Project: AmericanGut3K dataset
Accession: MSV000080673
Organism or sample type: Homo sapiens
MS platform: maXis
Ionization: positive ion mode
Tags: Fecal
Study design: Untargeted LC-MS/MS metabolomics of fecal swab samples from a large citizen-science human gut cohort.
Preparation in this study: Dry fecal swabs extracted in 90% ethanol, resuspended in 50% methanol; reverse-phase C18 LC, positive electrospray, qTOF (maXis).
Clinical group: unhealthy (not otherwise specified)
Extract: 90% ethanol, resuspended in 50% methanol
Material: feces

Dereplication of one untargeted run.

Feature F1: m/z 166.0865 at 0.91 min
(166.086,0.413) <precursor>, (156.099,0.045), (149.059,0.060) <C9H9O2+ loss of NH3>, (143.997,0.131), (132.051,0.032), (131.068,0.058), (125.985,0.081), (121.083,0.057), (120.081,1.000) <C8H10N+ loss of CH2O2>, (107.049,0.031), (84.962,0.124), (83.085,0.037), (79.055,0.040)
Annotation: Ion formula C9H12NO2+; adduct and structure open. Estimated probability 1.00.
Structure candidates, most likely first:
  Cinnamic acid, O=C(O)C=Cc1ccccc1 as [M+NH4]+, p=0.30
  Phenylalanine, NC(Cc1ccccc1)C(=O)O as [M+H]+, p=0.11
  not listed, p=0.59

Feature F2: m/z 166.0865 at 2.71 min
(166.087,0.342) <precursor>, (148.111,0.046), (146.098,0.050), (143.037,0.058), (142.982,0.070), (142.032,0.124), (133.092,0.058), (133.030,0.132), (128.086,0.046), (125.985,0.052), (124.092,0.056), (121.084,0.124), (120.082,1.000) <C8H10N+ loss of CH2O2>, (107.043,0.058)
Annotation: Likely formula C9H11NO2 ([M+H]+, ion C9H12NO2+). Estimated probability 0.94.
Structure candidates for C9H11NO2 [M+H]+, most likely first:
  Phenylalanine, NC(Cc1ccccc1)C(=O)O, p=0.13
  not listed, p=0.87

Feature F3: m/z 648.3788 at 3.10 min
(648.379,1.000) <precursor>, (632.361,0.103), (631.355,0.328) <C28H55O15+ loss of NH3>, (305.164,0.032), (177.113,0.049), (155.069,0.051), (133.086,0.158), (131.069,0.055), (125.062,0.046), (111.043,0.023), (99.045,0.023) <C5H7O2+>, (89.060,0.197) <C4H9O2+>, (88.046,0.022), (87.045,0.035) <C4H7O2+>
Annotation: Likely formula C28H54O15 ([M+NH4]+, ion C28H58NO15+). Estimated probability 0.91.
Structure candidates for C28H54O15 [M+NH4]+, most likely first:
  OCCOCCOCCOCCOCCOCCOC1COC2C(OCCOCCOCCOCCOCCO)COC12 (in silico), p=0.08
  O=C(O)CCCCC(=O)OCCOCCOCCOCCOCCOCCOCCOCCOCCOCCOCCO, p=0.05
  not listed, p=0.87

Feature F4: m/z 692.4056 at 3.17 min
(692.407,1.000) <precursor>, (677.394,0.029), (676.384,0.154), (675.381,0.314) <C30H59O16+ loss of NH3>, (177.112,0.068), (155.072,0.087), (134.089,0.026), (133.086,0.228), (131.072,0.041), (125.061,0.036), (111.043,0.041), (99.044,0.052) <C5H7O2+>, (89.060,0.180) <C4H9O2+>, (87.045,0.054) <C4H7O2+>
Annotation: Likely formula C30H58O16 ([M+NH4]+, ion C30H62NO16+). Estimated probability 0.91.
Structure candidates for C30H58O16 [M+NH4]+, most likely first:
  OCCOCCOCCOCCOCCOCCOC1COC2C(OCCOCCOCCOCCOCCOCCO)COC12 (in silico), p=0.08
  O=C(O)CCCCC(=O)OCCOCCOCCOCCOCCOCCOCCOCCOCCOCCOCCOCCO, p=0.04
  O=C(CCCCC(=O)OCCOCCOCCOCCOCCOCCO)OCCOCCOCCOCCOCCOCCO (in silico), p=0.03
  not listed, p=0.85

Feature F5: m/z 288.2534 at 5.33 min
(288.252,0.760) <precursor>, (286.292,0.104), (270.239,0.075), (265.845,0.071), (245.051,0.078), (227.201,0.259) <C14H27O2+ loss of C2H7NO>, (135.081,0.078) <C9H11O+>, (107.090,0.129), (106.087,1.000) <C4H12NO2+>, (99.082,0.066), (89.084,0.108), (88.075,0.720) <C4H10NO+>, (86.095,0.066), (85.064,0.075) <C5H9O+>
Annotation: Lauryl diethanolamide, CCCCCCCCCCCC(=O)N(CCO)CCO or a close isomer (C16H33NO3, [M+H]+). Estimated probability 0.94.
Structure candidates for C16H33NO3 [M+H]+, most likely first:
  Lauryl diethanolamide, CCCCCCCCCCCC(=O)N(CCO)CCO, p=0.15
  not listed, p=0.85

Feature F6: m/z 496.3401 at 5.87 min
(496.343,0.321) <precursor>, (446.787,0.102), (438.209,0.057), (437.266,0.051) <C21H42O7P+ loss of C3H9N>, (243.127,0.054), (184.073,1.000) <C5H15NO4P+>, (177.124,0.052), (175.146,0.078), (149.098,0.060), (138.103,0.052), (133.088,0.070), (125.000,0.119) <C2H6O4P+>, (123.058,0.049), (111.080,0.052) <C7H11O+>
Annotation: Ion formula C24H51NO7P+; adduct and structure open. Class: Glycerophospholipids. Estimated probability 0.99.

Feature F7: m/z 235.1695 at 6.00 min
(235.169,1.000) <precursor>, (220.145,0.006), (180.114,0.007), (179.107,0.130) <C11H15O2+ from *c1cc(C=O)cc(C(C)(C)C)c1O>, (164.090,0.007), (123.045,0.011) <C7H7O2+>
Annotation: Best structure, with high confidence: 3,5-Ditert-butyl-4-hydroxybenzaldehyde, CC(C)(C)c1cc(C=O)cc(C(C)(C)C)c1O (C15H22O2, [M+H]+). Estimated probability 0.91.
Structure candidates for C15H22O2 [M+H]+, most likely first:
  3,5-Ditert-butyl-4-hydroxybenzaldehyde, CC(C)(C)c1cc(C=O)cc(C(C)(C)C)c1O, p=0.91
  3,5-Di-tert-butylsalicylaldehyde, CC(C)(C)c1cc(C=O)c(O)c(C(C)(C)C)c1, p=0.05
  not listed, p=0.04

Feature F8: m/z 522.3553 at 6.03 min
(522.357,0.441) <precursor>, (465.247,0.056), (463.269,0.041), (405.222,0.034), (403.243,0.035), (203.177,0.040), (185.080,0.045), (184.073,1.000) <C5H15NO4P+>, (125.002,0.039), (104.109,0.031)
Annotation: Ion formula C26H53NO7P+; adduct and structure open. Estimated probability 1.00.

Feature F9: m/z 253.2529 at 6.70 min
(253.253,1.000) <precursor>, (236.245,0.051), (235.244,0.145), (169.159,0.048) <C11H21O+ loss of C6H12>, (142.129,0.099), (141.128,0.688) <C9H17O+>, (137.135,0.063), (123.117,0.116) <C9H15+>, (111.118,0.057) <C8H15+>, (109.102,0.091) <C8H13+>, (97.102,0.056) <C7H13+>, (95.086,0.128) <C7H11+>, (83.086,0.048) <C6H11+>, (81.070,0.153) <C6H9+>
Annotation: Ion formula C17H33O+; adduct and structure open. Estimated probability 1.00.

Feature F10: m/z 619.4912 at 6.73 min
(540.007,0.056), (393.971,0.032), (322.244,0.176), (321.240,1.000) <C18H34NaO3+>
Annotation: Ion formula C36H68NaO6+; adduct and structure open. Estimated probability 0.90.

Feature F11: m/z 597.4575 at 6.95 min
(597.458,0.629) <precursor>, (581.425,0.152) <C30H61O10+ loss of CH4>, (415.253,0.150) <C18H39O10+>, (315.290,0.169) <C19H39O3+>, (271.263,0.189) <C17H35O2+>, (256.238,0.139), (255.232,1.000) <C16H31O2+>, (227.239,0.083), (221.139,0.163) <C10H21O5+>, (183.213,0.087), (177.112,0.397), (133.086,0.506), (89.060,0.489) <C4H9O2+>, (85.102,0.073) <C6H13+>
Annotation: Likely formula C31H64O10 ([M+H]+, ion C31H65O10+). Estimated probability 0.91.
Structure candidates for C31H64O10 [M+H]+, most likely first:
  CCCCCCCCCCCCCOCCOCCOCCOCCOCCOCCOCCOCCOCCO, p=0.32
  CC(C)CCCCCCCCCCOCCOCCOCCOCCOCCOCCOCCOCCOCCO, p=0.05
  CCCCCCCCCCC(C)COCCOCCOCCOCCOCCOCCOCCOCCOCCO, p=0.04
  not listed, p=0.59

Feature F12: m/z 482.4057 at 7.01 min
(482.404,0.350) <precursor>, (467.382,0.042), (466.382,0.305), (465.380,1.000) <C25H53O7+ loss of NH3>, (315.289,0.041), (283.176,0.238) <C12H27O7+>, (271.263,0.113), (177.114,0.110), (134.088,0.032), (133.086,0.235), (99.116,0.060), (89.060,0.349), (85.101,0.053) <C6H13+>
Annotation: Likely formula C25H52O7 ([M+NH4]+, ion C25H56NO7+). Estimated probability 0.90.
Structure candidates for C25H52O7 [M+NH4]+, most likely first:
  CCCCCCCCCCCCCOCCOCCOCCOCCOCCOCCO, p=0.33
  CC(C)CCCCCCCCCCOCCOCCOCCOCCOCCOCCO, p=0.15
  not listed, p=0.52

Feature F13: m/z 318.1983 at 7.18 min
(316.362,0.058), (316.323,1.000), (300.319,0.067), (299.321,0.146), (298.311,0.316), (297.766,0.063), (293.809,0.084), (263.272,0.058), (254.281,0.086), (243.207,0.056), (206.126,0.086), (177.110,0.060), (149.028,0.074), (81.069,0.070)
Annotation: No confident match or formula.

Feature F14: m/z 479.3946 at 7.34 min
(479.394,0.934) <precursor>, (329.304,0.080), (286.283,0.069), (285.277,0.193), (284.173,0.073), (283.176,0.680) <C12H27O7+>, (241.256,0.091), (239.146,0.068), (221.138,0.085), (197.228,0.164), (177.113,0.483), (133.086,0.885), (89.060,1.000), (85.102,0.137) <C6H13+>
Annotation: Likely formula C26H54O7 ([M+H]+, ion C26H55O7+). Estimated probability 0.99.
Structure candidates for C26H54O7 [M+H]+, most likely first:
  3,6,9,12,15,18-Hexaoxadotriacontan-1-ol, CCCCCCCCCCCCCCOCCOCCOCCOCCOCCOCCO, p=0.47
  not listed, p=0.53

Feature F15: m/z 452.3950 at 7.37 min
(452.392,0.088) <precursor>, (437.374,0.053), (436.371,0.311), (435.368,1.000) <C24H51O6+ loss of NH3>, (285.279,0.032), (240.154,0.063), (239.149,0.249) <C10H23O6+>, (177.110,0.062), (133.086,0.176), (98.984,0.037), (89.061,0.242), (85.103,0.042)
Annotation: Ion formula C24H54NO6+; adduct and structure open. This ion alone may not settle the call. Estimated probability 0.96.

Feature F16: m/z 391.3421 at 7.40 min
(391.342,0.719) <precursor>, (285.282,0.104), (197.227,0.111) <C14H29+>, (196.125,0.079), (195.122,1.000) <C8H19O5+>, (178.114,0.052), (177.113,0.167), (151.095,0.063), (134.089,0.061), (133.086,0.472), (132.095,0.072), (89.060,0.755), (87.047,0.047), (85.102,0.146) <C6H13+>
Annotation: Ion formula C22H47O5+; adduct and structure open. Estimated probability 1.00.

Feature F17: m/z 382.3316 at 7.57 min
(382.331,0.478) <precursor>, (380.329,0.158), (364.337,0.079), (348.259,0.060), (342.239,0.065), (336.323,0.083), (327.354,0.069), (237.197,0.062), (177.164,0.060) <C13H21+>, (119.090,0.090), (118.087,1.000) <C5H12NO2+>, (109.101,0.097) <C8H13+>, (100.075,0.239) <C5H10NO+>, (95.086,0.062) <C7H11+>
Annotation: Likely formula C23H43NO3 ([M+H]+, ion C23H44NO3+). Estimated probability 0.91.

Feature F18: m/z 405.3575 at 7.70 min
(405.358,1.000) <precursor>, (283.265,0.096), (255.269,0.043) <C17H35O+>, (211.243,0.047) <C15H31+>, (196.130,0.083), (195.123,0.794) <C8H19O5+>, (177.113,0.264), (151.097,0.078) <C6H15O4+>, (133.086,0.499), (117.093,0.039), (107.071,0.068) <C4H11O3+>, (99.115,0.041), (89.060,0.813), (85.102,0.116) <C6H13+>
Annotation: Ion formula C23H49O5+; adduct and structure open. Estimated probability 1.00.

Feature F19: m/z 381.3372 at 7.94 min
(379.305,0.246), (365.325,0.145), (364.333,0.383), (363.326,1.000) <C24H43O2+ loss of H2O>, (322.307,0.131), (263.271,0.152), (223.208,0.135), (123.118,0.281), (118.087,0.221), (111.117,0.133) <C8H15+>, (109.101,0.270) <C8H13+>, (97.103,0.195), (95.086,0.422) <C7H11+>, (81.069,0.277) <C6H9+>
Annotation: Ion formula C24H45O3+; adduct and structure open. Estimated probability 0.97.

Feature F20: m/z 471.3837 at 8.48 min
(471.387,0.145) <precursor>, (469.376,0.101), (429.369,0.052), (325.308,0.059), (248.134,0.044), (247.137,0.084), (239.118,0.047), (208.107,0.165), (207.101,1.000) <C12H15O3+>, (205.125,0.047), (165.092,0.376) <C10H13O2+>, (125.131,0.057), (109.102,0.047) <C8H13+>, (81.070,0.058) <C6H9+>
Annotation: Likely formula C31H50O3 ([M+H]+, ion C31H51O3+). Estimated probability 0.90.
Structure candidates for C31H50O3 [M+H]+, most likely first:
  C=C(C)CCCC(C)CCCC(C)CCCC1(C)CCc2c(C)c(OC(C)=O)c(C)c(C)c2O1, p=0.19
  CC(=O)Oc1c(C)c(C)c2c(c1C)CCC(C)(CCCC(C)CCCC(C)CCC=C(C)C)O2, p=0.06
  CCCCCCCCCCCCCC=CCC1(C)CCc2c(C)c(OC(C)=O)c(C)c(C)c2O1, p=0.05
  CC(=O)Oc1c(C)c(C)c2c(c1C)C=CC(C)(CCCC(C)CCCC(C)CCCC(C)C)O2 (in silico), p=0.03
  not listed, p=0.67
